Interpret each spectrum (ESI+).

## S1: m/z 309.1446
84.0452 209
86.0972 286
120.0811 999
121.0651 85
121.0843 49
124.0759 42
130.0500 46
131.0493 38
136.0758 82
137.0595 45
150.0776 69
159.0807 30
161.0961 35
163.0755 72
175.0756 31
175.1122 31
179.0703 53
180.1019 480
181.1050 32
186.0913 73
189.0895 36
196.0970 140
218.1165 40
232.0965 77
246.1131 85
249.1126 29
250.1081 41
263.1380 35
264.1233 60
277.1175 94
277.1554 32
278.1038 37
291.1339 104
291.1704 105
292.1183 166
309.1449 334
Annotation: Composition C15H21N2O5+; not identified further. Class: Carboxylic acids and derivatives. Eluted at 253 s.
Peaks:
84.0452 = C4H6NO+
86.0972 = C5H12N+
120.0811 = C8H10N+
121.0651 = C8H9O+
124.0759 = C7H10NO+
130.0500 = C5H8NO3+
136.0758 = C8H10NO+
137.0595 = C8H9O2+
150.0776 = C5H12NO4+
163.0755 = C10H11O2+
179.0703 = C10H11O3+
180.1019 = C10H14NO2+
186.0913 = C12H12NO+
196.0970 = C10H14NO3+
246.1131 = C14H16NO3+ loss of CH5NO2
250.1081 = C13H16NO4+ loss of C2H5NO
264.1233 = C14H18NO4+ loss of CH3NO
291.1339 = C15H19N2O4+ loss of H2O
292.1183 = C15H18NO5+ loss of NH3
309.1449 = C15H21N2O5+ (precursor)

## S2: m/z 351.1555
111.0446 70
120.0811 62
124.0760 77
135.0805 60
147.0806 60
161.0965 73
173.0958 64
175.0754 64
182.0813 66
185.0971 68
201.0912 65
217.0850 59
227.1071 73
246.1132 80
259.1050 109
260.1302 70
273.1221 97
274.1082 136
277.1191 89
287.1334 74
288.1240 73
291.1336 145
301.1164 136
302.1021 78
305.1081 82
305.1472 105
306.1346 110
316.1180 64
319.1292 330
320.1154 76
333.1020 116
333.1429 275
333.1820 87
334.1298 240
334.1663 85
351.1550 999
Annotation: Composition C17H23N2O6+; not identified further. Eluted at 251 s.
Peaks:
111.0446 = C6H7O2+
120.0811 = C8H10N+
124.0760 = C7H10NO+
135.0805 = C9H11O+
147.0806 = C10H11O+
161.0965 = C11H13O+
173.0958 = C12H13O+
175.0754 = C11H11O2+
182.0813 = C9H12NO3+
185.0971 = C13H13O+
201.0912 = C13H13O2+
227.1071 = C15H15O2+
246.1132 = C14H16NO3+
259.1050 = C11H17NO6+•
273.1221 = C12H19NO6+•
274.1082 = C15H16NO4+ loss of C2H7NO2
277.1191 = C14H17N2O4+ loss of C3H6O2
288.1240 = C16H18NO4+ loss of CH5NO2
302.1021 = C16H16NO5+ loss of CH7NO
306.1346 = C16H20NO5+ loss of CH3NO
316.1180 = C17H18NO5+ loss of H2O + NH3
319.1292 = C16H19N2O5+ loss of CH4O
334.1298 = C17H20NO6+ loss of NH3
351.1550 = C17H23N2O6+ (precursor)

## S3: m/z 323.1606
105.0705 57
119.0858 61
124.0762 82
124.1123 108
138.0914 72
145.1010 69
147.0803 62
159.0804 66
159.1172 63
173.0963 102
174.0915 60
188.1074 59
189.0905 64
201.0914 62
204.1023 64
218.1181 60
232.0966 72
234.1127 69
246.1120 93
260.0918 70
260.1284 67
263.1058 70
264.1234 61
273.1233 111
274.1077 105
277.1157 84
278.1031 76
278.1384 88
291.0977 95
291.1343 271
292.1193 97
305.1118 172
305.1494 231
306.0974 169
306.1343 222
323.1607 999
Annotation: Composition C16H23N2O5+; not identified further. Eluted at 248 s.
Peaks:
105.0705 = C8H9+
119.0858 = C9H11+
124.0762 = C7H10NO+
124.1123 = C8H14N+
138.0914 = C8H12NO+
145.1010 = C11H13+
147.0803 = C10H11O+
159.0804 = C11H11O+
159.1172 = C12H15+
173.0963 = C12H13O+
174.0915 = C11H12NO+
188.1074 = C12H14NO+
201.0914 = C13H13O2+
204.1023 = C12H14NO2+
218.1181 = C13H16NO2+
232.0966 = C13H14NO3+ loss of C3H9NO2
234.1127 = C13H16NO3+ loss of C3H7NO2
260.0918 = C14H14NO4+ loss of C2H9NO
260.1284 = C15H18NO3+ loss of CH5NO2
264.1234 = C14H18NO4+ loss of C2H5NO
273.1233 = C15H17N2O3+ loss of CH6O2
274.1077 = C15H16NO4+ loss of CH7NO
278.1031 = C14H16NO5+ loss of C2H7N
291.1343 = C15H19N2O4+ loss of CH4O
292.1193 = C15H18NO5+ loss of CH5N
305.1494 = C16H21N2O4+ loss of H2O
306.1343 = C16H20NO5+ loss of NH3
323.1607 = C16H23N2O5+ (precursor)

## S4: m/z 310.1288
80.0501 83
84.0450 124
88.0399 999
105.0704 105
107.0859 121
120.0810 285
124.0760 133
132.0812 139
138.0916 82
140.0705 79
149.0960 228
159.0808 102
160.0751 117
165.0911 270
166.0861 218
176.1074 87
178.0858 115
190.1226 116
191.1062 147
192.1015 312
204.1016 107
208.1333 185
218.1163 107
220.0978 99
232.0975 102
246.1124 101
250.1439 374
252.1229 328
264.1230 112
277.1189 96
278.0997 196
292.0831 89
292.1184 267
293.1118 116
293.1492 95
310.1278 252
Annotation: Composition C15H20NO6+; not identified further. Eluted at 236 s.
Peaks:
80.0501 = C5H6N+
84.0450 = C4H6NO+
88.0399 = C3H6NO2+
105.0704 = C8H9+
107.0859 = C8H11+
120.0810 = C8H10N+
124.0760 = C7H10NO+
132.0812 = C9H10N+
138.0916 = C8H12NO+
140.0705 = C7H10NO2+
149.0960 = C10H13O+
159.0808 = C11H11O+
165.0911 = C10H13O2+
166.0861 = C9H12NO2+
176.1074 = C11H14NO+
178.0858 = C10H12NO2+
190.1226 = C12H16NO+
204.1016 = C12H14NO2+
208.1333 = C12H18NO2+
220.0978 = C12H14NO3+ loss of C3H6O3
232.0975 = C13H14NO3+ loss of C2H6O3
246.1124 = C14H16NO3+ loss of CH2O2 + H2O
252.1229 = C13H18NO4+ loss of C2H2O2
264.1230 = C14H18NO4+ loss of CH2O2
292.1184 = C15H18NO5+ loss of H2O
310.1278 = C15H20NO6+ (precursor)

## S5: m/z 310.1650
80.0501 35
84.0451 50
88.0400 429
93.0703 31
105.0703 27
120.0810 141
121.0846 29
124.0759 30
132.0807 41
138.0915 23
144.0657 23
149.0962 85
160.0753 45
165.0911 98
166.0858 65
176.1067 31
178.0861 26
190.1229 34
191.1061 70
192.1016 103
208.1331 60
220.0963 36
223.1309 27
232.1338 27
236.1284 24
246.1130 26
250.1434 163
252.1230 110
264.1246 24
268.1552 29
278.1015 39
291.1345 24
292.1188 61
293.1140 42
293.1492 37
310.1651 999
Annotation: Composition C16H24NO5+; not identified further. Eluted at 234 s.
Peaks:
80.0501 = C5H6N+
84.0451 = C4H6NO+
88.0400 = C3H6NO2+
93.0703 = C7H9+
105.0703 = C8H9+
120.0810 = C8H10N+
124.0759 = C7H10NO+
132.0807 = C9H10N+
138.0915 = C8H12NO+
144.0657 = C6H10NO3+
149.0962 = C10H13O+
160.0753 = C10H10NO+
165.0911 = C10H13O2+
166.0858 = C9H12NO2+
176.1067 = C11H14NO+
178.0861 = C10H12NO2+
190.1229 = C12H16NO+
192.1016 = C11H14NO2+
208.1331 = C12H18NO2+
232.1338 = C14H18NO2+ loss of C2H6O3
236.1284 = C13H18NO3+ loss of C3H6O2
246.1130 = C14H16NO3+ loss of C2H8O2
252.1230 = C13H18NO4+ loss of C3H6O
264.1246 = C14H18NO4+ loss of C2H6O
268.1552 = C14H22NO4+ loss of C2H2O
310.1651 = C16H24NO5+ (precursor)

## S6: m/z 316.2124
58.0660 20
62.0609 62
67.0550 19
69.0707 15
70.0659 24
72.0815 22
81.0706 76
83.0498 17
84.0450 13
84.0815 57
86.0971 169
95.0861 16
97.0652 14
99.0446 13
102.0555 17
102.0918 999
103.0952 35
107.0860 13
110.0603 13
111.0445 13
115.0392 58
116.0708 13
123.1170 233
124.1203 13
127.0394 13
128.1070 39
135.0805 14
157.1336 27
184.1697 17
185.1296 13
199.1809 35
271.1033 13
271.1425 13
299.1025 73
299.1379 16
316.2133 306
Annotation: C16H30NO5+; most likely C16H29NO5 as [M+H]+. No structure assigned. Eluted at 234 s.
Peaks:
62.0609 = C2H8NO+
81.0706 = C6H9+
84.0815 = C5H10N+
86.0971 = C5H12N+
102.0918 = C5H12NO+
115.0392 = C5H7O3+
123.1170 = C9H15+
316.2133 = C16H30NO5+ (precursor)
Possible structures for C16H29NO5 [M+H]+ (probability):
COC(=O)CCC(=O)OCCN1C(C)(C)CC(O)CC1(C)C (10%)
CC1(C)CC(OC(=O)CCCC(=O)O)CC(C)(C)N1CCO (in silico) (4%)
COC(=O)CCC(=O)OC1CC(C)(C)N(CCO)C(C)(C)C1 (in silico) (4%)
none of these (82%)

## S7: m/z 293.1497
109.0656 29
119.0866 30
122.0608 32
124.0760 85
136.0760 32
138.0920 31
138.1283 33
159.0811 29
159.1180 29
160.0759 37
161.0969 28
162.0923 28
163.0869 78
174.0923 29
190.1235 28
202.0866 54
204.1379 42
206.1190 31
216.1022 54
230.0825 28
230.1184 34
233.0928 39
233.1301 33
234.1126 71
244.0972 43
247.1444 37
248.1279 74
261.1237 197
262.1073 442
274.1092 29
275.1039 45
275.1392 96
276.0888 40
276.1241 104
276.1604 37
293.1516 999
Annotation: Composition C15H21N2O4+; not identified further. Eluted at 248 s.
Peaks:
109.0656 = C7H9O+
119.0866 = C9H11+
122.0608 = C7H8NO+
124.0760 = C7H10NO+
136.0760 = C8H10NO+
138.0920 = C8H12NO+
138.1283 = C9H16N+
159.0811 = C11H11O+
159.1180 = C12H15+
160.0759 = C10H10NO+
161.0969 = C11H13O+
162.0923 = C10H12NO+
163.0869 = C9H11N2O+
174.0923 = C11H12NO+
190.1235 = C12H16NO+
202.0866 = C12H12NO2+ loss of C3H9NO2
206.1190 = C12H16NO2+ loss of C3H5NO2
216.1022 = C13H14NO2+ loss of C2H7NO2
230.0825 = C13H12NO3+ loss of C2H9NO
230.1184 = C14H16NO2+ loss of CH5NO2
233.0928 = C12H13N2O3+ loss of C3H8O
233.1301 = C13H17N2O2+ loss of C2H4O2
234.1126 = C13H16NO3+ loss of C2H5NO
244.0972 = C14H14NO3+ loss of CH7NO
247.1444 = C14H19N2O2+ loss of CH2O2
248.1279 = C14H18NO3+ loss of CH3NO
261.1237 = C14H17N2O3+ loss of CH4O
262.1073 = C14H16NO4+ loss of CH5N
275.1392 = C15H19N2O3+ loss of H2O
276.1241 = C15H18NO4+ loss of NH3
293.1516 = C15H21N2O4+ (precursor)

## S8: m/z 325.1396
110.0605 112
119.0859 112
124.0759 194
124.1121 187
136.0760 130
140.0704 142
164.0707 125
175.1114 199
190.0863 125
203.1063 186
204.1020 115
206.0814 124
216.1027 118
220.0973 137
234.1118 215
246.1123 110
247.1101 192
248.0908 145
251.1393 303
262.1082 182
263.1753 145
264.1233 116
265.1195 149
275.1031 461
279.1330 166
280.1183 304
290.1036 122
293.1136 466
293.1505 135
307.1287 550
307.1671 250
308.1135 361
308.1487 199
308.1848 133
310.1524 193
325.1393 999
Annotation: Composition C15H21N2O6+; not identified further. Eluted at 234 s.
Peaks:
110.0605 = C6H8NO+
119.0859 = C9H11+
124.0759 = C7H10NO+
124.1121 = C8H14N+
136.0760 = C8H10NO+
140.0704 = C7H10NO2+
164.0707 = C9H10NO2+
175.1114 = C12H15O+
190.0863 = C11H12NO2+
204.1020 = C12H14NO2+
206.0814 = C11H12NO3+
216.1027 = C13H14NO2+
220.0973 = C12H14NO3+
246.1123 = C14H16NO3+ loss of CH5NO3
251.1393 = C13H19N2O3+ loss of C2H2O3
262.1082 = C14H16NO4+ loss of CH5NO2
264.1233 = C14H18NO4+ loss of CH3NO2
265.1195 = C13H17N2O4+ loss of C2H4O2
275.1031 = C14H15N2O4+ loss of CH6O2
280.1183 = C14H18NO5+ loss of CH3NO
290.1036 = C15H16NO5+ loss of H2O + NH3
293.1136 = C14H17N2O5+ loss of CH4O
307.1287 = C15H19N2O5+ loss of H2O
308.1135 = C15H18NO6+ loss of NH3
325.1393 = C15H21N2O6+ (precursor)
Possible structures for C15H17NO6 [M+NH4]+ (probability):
CCC1(O)C(=O)OCc2c1cc1n(c2=O)CCC12OCCO2 (15%)
none of these (85%)

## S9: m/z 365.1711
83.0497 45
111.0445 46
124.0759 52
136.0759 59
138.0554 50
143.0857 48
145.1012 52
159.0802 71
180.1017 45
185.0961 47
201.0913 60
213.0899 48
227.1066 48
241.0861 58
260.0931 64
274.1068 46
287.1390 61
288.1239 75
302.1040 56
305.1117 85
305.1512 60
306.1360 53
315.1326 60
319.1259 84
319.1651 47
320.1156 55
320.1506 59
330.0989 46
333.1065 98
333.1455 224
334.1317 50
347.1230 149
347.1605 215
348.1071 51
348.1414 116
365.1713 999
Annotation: Composition C18H25N2O6+; not identified further. Eluted at 252 s.
Peaks:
83.0497 = C5H7O+
111.0445 = C6H7O2+
124.0759 = C7H10NO+
136.0759 = C8H10NO+
138.0554 = C7H8NO2+
143.0857 = C11H11+
145.1012 = C11H13+
159.0802 = C11H11O+
180.1017 = C10H14NO2+
185.0961 = C13H13O+
201.0913 = C13H13O2+
227.1066 = C15H15O2+
241.0861 = C15H13O3+
260.0931 = C14H14NO4+
287.1390 = C16H19N2O3+ loss of C2H6O3
288.1239 = C16H18NO4+ loss of C2H7NO2
302.1040 = C16H16NO5+ loss of C2H9NO
305.1512 = C16H21N2O4+ loss of C2H4O2
319.1651 = C17H23N2O4+ loss of CH2O2
320.1506 = C17H22NO5+ loss of CH3NO
333.1455 = C17H21N2O5+ loss of CH4O
347.1605 = C18H23N2O5+ loss of H2O
365.1713 = C18H25N2O6+ (precursor)

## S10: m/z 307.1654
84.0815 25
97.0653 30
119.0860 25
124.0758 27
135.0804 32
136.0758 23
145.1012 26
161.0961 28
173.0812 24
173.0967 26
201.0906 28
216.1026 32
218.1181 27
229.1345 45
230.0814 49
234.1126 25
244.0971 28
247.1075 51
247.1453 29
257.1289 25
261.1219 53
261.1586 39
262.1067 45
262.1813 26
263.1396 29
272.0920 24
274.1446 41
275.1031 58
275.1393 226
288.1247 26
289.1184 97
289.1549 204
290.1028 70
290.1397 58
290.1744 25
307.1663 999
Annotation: Composition C16H23N2O4+; not identified further. Eluted at 241 s.
Peaks:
84.0815 = C5H10N+
97.0653 = C6H9O+
119.0860 = C9H11+
124.0758 = C7H10NO+
135.0804 = C9H11O+
136.0758 = C8H10NO+
145.1012 = C11H13+
161.0961 = C11H13O+
173.0812 = C8H13O4+
173.0967 = C12H13O+
216.1026 = C13H14NO2+ loss of C3H9NO2
218.1181 = C13H16NO2+ loss of C3H7NO2
229.1345 = C14H17N2O+ loss of C2H6O3
230.0814 = C13H12NO3+ loss of C3H11NO
234.1126 = C13H16NO3+ loss of C3H7NO
244.0971 = C14H14NO3+ loss of C2H9NO
247.1075 = C13H15N2O3+ loss of C3H8O
247.1453 = C14H19N2O2+ loss of C2H4O2
257.1289 = C15H17N2O2+ loss of CH6O2
263.1396 = C14H19N2O3+ loss of C2H4O
275.1393 = C15H19N2O3+ loss of CH4O
289.1549 = C16H21N2O3+ loss of H2O
290.1397 = C16H20NO4+ loss of NH3
307.1663 = C16H23N2O4+ (precursor)

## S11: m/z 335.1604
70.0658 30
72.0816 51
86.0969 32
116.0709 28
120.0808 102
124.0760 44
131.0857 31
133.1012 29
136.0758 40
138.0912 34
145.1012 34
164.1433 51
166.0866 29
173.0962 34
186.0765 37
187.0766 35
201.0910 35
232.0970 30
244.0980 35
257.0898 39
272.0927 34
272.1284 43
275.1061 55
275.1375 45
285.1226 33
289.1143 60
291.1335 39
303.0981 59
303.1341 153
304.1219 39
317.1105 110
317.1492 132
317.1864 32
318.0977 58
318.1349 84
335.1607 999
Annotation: Composition C17H23N2O5+; not identified further. Eluted at 239 s.
Peaks:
70.0658 = C4H8N+
72.0816 = C4H10N+
86.0969 = C5H12N+
116.0709 = C5H10NO2+
120.0808 = C8H10N+
124.0760 = C7H10NO+
131.0857 = C10H11+
136.0758 = C8H10NO+
138.0912 = C8H12NO+
145.1012 = C11H13+
164.1433 = C11H18N+
166.0866 = C9H12NO2+
173.0962 = C12H13O+
186.0765 = C8H12NO4+
187.0766 = C12H11O2+
201.0910 = C13H13O2+
232.0970 = C13H14NO3+
244.0980 = C14H14NO3+ loss of C3H9NO2
272.0927 = C15H14NO4+ loss of C2H9NO
272.1284 = C16H18NO3+ loss of CH5NO2
303.1341 = C16H19N2O4+ loss of CH4O
318.1349 = C17H20NO5+ loss of NH3
335.1607 = C17H23N2O5+ (precursor)

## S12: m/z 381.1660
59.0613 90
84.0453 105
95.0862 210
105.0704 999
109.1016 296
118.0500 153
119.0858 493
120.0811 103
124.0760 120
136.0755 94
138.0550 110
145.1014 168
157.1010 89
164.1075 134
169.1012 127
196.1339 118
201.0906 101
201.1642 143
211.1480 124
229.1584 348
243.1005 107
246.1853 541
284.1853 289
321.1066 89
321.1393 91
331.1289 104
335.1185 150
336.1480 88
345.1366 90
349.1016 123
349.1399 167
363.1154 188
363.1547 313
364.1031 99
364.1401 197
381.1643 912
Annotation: Best ion formula, uncertain: C18H25N2O7+. Another ion of the same compound would help confirm this. Eluted at 232 s.
Peaks:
59.0613 = C2H7N2+
84.0453 = C4H6NO+
95.0862 = C7H11+
105.0704 = C8H9+
109.1016 = C8H13+
118.0500 = C4H8NO3+
119.0858 = C9H11+
120.0811 = C8H10N+
124.0760 = C7H10NO+
136.0755 = C8H10NO+
138.0550 = C7H8NO2+
145.1014 = C11H13+
157.1010 = C12H13+
164.1075 = C10H14NO+
169.1012 = C13H13+
196.1339 = C11H18NO2+
201.1642 = C15H21+
211.1480 = C16H19+
246.1853 = C16H24NO+
331.1289 = C17H19N2O5+ loss of CH6O2
349.1399 = C17H21N2O6+ loss of CH4O
364.1401 = C18H22NO7+ loss of NH3
381.1643 = C18H25N2O7+ (precursor)

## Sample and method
Source given for the study: environmental samples
Material: algae extract 15% in marine DOM
Method: laboratory 12
Extract: PPL solid-phase extraction
Project: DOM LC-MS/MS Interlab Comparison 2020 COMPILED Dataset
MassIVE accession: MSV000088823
